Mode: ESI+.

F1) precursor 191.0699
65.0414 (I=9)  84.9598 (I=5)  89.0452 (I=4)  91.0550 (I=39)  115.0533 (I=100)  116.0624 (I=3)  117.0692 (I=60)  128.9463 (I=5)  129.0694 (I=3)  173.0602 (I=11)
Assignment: C11H11O3+; most likely C11H10O3 as [M+H]+. No structure assigned. Confidence 0.91. It comes off at 890 s.
Peak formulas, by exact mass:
- m/z 173.0602 C11H9O2+
- m/z 117.0692 C9H9+
- m/z 115.0533 C9H7+
- m/z 91.0550 C7H7+

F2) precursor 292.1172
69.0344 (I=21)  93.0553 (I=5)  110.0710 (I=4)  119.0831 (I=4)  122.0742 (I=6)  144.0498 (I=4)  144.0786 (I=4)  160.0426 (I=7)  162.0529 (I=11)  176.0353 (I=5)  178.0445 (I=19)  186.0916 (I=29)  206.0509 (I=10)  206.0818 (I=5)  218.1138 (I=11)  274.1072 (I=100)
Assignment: C15H18NO5+; most likely C15H17NO5 as [M+H]+. No structure assigned. Confidence 0.74. It comes off at 910 s.
Peak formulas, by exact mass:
- m/z 274.1072 C15H16NO4+
- m/z 206.0818 C11H12NO3+
- m/z 186.0916 C12H12NO+
- m/z 176.0353 C9H6NO3+
- m/z 93.0553 C3H9O3+
- m/z 69.0344 C4H5O+

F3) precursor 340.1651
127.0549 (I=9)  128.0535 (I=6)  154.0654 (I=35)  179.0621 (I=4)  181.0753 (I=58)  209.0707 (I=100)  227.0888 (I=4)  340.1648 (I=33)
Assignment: C19H22N3O3+; most likely C19H21N3O3 as [M+H]+. No structure assigned. Confidence 0.98. It comes off at 940 s.
Peak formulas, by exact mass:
- m/z 340.1648 precursor
- m/z 209.0707 C13H9N2O+
- m/z 181.0753 C12H9N2+
- m/z 154.0654 C11H8N+
- m/z 127.0549 C10H7+

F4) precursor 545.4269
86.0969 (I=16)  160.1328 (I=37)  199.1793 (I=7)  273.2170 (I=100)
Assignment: The ion is C28H57N4O6+. Likely class: Carboxylic acids and derivatives. Confidence 0.97. It comes off at 911 s.
Peak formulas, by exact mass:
- m/z 273.2170 C14H29N2O3+
- m/z 160.1328 C8H18NO2+
- m/z 86.0969 C5H12N+

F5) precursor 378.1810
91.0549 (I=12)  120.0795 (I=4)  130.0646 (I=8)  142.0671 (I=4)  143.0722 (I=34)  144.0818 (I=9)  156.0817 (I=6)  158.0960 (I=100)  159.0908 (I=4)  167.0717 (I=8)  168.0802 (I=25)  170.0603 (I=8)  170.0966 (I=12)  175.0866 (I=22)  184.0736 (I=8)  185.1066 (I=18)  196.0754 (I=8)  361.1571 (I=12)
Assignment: C22H24N3O3+; most likely C22H23N3O3 as [M+H]+. No structure assigned. Likely class: Carboxylic acids and derivatives. Confidence 0.97. It comes off at 907 s.
Ranked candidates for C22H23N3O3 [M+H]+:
- 18% CC1NC(C(=O)NC(Cc2ccccc2)C(=O)O)Cc2c1[nH]c1ccccc21 (in silico)
- 82% something else
Peak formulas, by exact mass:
- m/z 361.1571 C22H21N2O3+
- m/z 196.0754 C13H10NO+
- m/z 185.1066 C12H13N2+
- m/z 175.0866 C10H11N2O+
- m/z 170.0966 C12H12N+
- m/z 170.0603 C11H8NO+
- m/z 168.0802 C12H10N+
- m/z 167.0717 C9H11O3+
- m/z 158.0960 C11H12N+
- m/z 156.0817 C11H10N+
- m/z 144.0818 C10H10N+
- m/z 143.0722 C10H9N+•
- m/z 130.0646 C9H8N+
- m/z 91.0549 C7H7+

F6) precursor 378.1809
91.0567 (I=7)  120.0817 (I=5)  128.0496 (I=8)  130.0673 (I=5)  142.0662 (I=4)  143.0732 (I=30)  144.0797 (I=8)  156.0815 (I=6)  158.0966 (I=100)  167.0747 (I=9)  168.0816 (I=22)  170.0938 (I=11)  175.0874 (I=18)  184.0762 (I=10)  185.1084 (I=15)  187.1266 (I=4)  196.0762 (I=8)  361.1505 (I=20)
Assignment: C22H24N3O3+; most likely C22H23N3O3 as [M+H]+. No structure assigned. Likely class: Carboxylic acids and derivatives. Confidence 0.96. It comes off at 940 s.
Ranked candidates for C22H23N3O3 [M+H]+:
- 18% CC1NC(C(=O)NC(Cc2ccccc2)C(=O)O)Cc2c1[nH]c1ccccc21 (in silico)
- 82% something else
Peak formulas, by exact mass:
- m/z 196.0762 C13H10NO+
- m/z 185.1084 C12H13N2+
- m/z 184.0762 C12H10NO+
- m/z 175.0874 C10H11N2O+
- m/z 168.0816 C12H10N+
- m/z 158.0966 C11H12N+
- m/z 156.0815 C11H10N+
- m/z 143.0732 C10H9N+•
- m/z 142.0662 C10H8N+
- m/z 128.0496 C9H6N+
- m/z 120.0817 C8H10N+

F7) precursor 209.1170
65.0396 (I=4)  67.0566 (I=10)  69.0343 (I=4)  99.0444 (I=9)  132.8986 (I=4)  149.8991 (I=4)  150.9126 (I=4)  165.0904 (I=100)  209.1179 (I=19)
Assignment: The ion is C12H17O3+. Confidence 0.98. It comes off at 949 s.
Peak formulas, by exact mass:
- m/z 209.1179 precursor
- m/z 165.0904 C10H13O2+
- m/z 99.0444 C5H7O2+

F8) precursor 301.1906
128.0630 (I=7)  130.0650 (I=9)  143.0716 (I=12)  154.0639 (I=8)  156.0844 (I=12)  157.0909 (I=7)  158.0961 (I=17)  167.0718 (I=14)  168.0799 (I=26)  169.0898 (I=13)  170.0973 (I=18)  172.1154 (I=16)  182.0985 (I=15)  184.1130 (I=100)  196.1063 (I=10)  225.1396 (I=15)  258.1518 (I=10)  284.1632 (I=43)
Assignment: C18H25N2O2+; most likely C18H24N2O2 as [M+H]+. No structure assigned. Likely class: Indoles and derivatives. Confidence 0.95. It comes off at 936 s.
Peak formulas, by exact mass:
- m/z 284.1632 C18H22NO2+
- m/z 225.1396 C15H17N2+
- m/z 184.1130 C13H14N+
- m/z 170.0973 C12H12N+
- m/z 169.0898 C12H11N+•
- m/z 168.0799 C12H10N+
- m/z 158.0961 C11H12N+
- m/z 130.0650 C9H8N+

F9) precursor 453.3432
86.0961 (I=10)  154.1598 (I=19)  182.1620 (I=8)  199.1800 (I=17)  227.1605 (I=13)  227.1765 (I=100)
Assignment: The ion is C24H45N4O4+. Likely class: Carboxylic acids and derivatives. Confidence 0.99. It comes off at 881 s.
Peak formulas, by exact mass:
- m/z 227.1765 C12H23N2O2+
- m/z 199.1800 C11H23N2O+
- m/z 154.1598 C10H20N+
- m/z 86.0961 C5H12N+

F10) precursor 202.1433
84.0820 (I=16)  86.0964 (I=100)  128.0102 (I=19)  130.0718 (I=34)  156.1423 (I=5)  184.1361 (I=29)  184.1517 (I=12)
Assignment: The ion is C10H20NO3+. Confidence 0.99. It comes off at 948 s.
Ranked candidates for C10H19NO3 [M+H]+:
- 27% N-butyryl-isoleucine, CCCC(=O)NC(C(=O)O)C(C)CC
- 10% 3-methyl-2-(2-methylpropanoylamino)pentanoic acid, CCC(C)C(NC(=O)C(C)C)C(=O)O
- 63% something else
Peak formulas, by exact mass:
- m/z 86.0964 C5H12N+
- m/z 84.0820 C5H10N+

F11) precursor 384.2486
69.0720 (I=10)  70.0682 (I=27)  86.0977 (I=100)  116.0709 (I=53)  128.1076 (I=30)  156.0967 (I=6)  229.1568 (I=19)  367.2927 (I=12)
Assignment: C19H34N3O5+; most likely C19H33N3O5 as [M+H]+. No structure assigned. Likely class: Carboxylic acids and derivatives. Confidence 0.99. It comes off at 900 s.
Ranked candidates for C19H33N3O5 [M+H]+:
- 6% CCC(C)C(NC(C)=O)C(=O)NC(C(=O)N1CCCC1C(=O)O)C(C)CC (in silico)
- 5% CCC(C)C(NC(C)=O)C(=O)NC(CC(C)C)C(=O)N1CCCC1C(=O)O (in silico)
- 89% something else
Peak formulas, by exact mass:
- m/z 128.1076 C7H14NO+
- m/z 116.0709 C5H10NO2+
- m/z 86.0977 C5H12N+

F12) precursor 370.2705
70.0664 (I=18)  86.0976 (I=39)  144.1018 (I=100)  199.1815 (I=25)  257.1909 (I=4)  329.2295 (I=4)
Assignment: C19H36N3O4+; most likely C19H35N3O4 as [M+H]+. No structure assigned. Likely class: Carboxylic acids and derivatives. Confidence 0.96. It comes off at 882 s.
Ranked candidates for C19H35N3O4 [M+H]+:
- 10% CCOC(=O)C1CCCN1C(=O)C(NC(=O)C(N)C(C)CC)C(C)CC (in silico)
- 90% something else
Peak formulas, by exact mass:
- m/z 199.1815 C11H23N2O+
- m/z 144.1018 C7H14NO2+
- m/z 86.0976 C5H12N+

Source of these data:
Source given for the study: vinegar
Instrument: Agilent 5977B,  TripleTOF5600
Sample metadata: material: commercial vinegar
Data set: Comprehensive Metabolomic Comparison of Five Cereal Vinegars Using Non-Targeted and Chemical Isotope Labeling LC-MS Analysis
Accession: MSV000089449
